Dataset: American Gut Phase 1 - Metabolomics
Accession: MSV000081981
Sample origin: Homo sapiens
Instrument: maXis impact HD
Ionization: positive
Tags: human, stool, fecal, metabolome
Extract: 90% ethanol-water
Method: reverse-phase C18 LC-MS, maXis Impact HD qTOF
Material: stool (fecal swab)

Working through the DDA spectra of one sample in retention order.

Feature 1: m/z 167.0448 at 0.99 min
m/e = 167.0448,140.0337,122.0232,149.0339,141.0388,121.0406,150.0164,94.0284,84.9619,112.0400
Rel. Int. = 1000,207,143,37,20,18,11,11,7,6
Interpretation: Composition C7H7N2O3+; not identified further. Class: Pyridines and derivatives. Confidence 1.00.
Peak assignments: 94.0284 C5H4NO+ | 122.0232 C6H4NO2+ | 140.0337 C6H6NO3+ | 149.0339 C7H5N2O2+ | 167.0448 C7H7N2O3+ precursor

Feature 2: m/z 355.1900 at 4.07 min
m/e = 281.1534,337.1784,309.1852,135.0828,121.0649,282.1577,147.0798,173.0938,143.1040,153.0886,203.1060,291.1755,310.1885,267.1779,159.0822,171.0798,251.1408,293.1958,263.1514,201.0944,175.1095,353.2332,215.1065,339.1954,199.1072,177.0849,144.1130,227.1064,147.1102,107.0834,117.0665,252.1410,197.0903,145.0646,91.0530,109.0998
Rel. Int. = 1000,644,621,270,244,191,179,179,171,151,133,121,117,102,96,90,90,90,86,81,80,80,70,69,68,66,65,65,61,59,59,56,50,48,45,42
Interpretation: Composition C22H27O4+; not identified further. Confidence 1.00.
Peak assignments: 121.0649 C8H9O+ | 145.0646 C10H9O+ | 147.0798 C10H11O+ | 171.0798 C12H11O+ | 203.1060 C13H15O2+ | 215.1065 C14H15O2+ | 227.1064 C15H15O2+ | 281.1534 C19H21O2+ | 291.1755 C21H23O+ | 309.1852 C21H25O2+ | 337.1784 C22H25O3+

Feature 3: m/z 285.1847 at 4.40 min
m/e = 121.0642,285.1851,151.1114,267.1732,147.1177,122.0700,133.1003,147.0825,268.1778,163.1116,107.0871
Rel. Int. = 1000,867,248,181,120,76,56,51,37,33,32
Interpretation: Composition C19H25O2+; not identified further. Class: Steroids and steroid derivatives. Confidence 1.00.
Peak assignments: 121.0642 C8H9O+ | 133.1003 C10H13+ | 151.1114 C10H15O+ | 267.1732 C19H23O+ | 285.1851 C19H25O2+ precursor
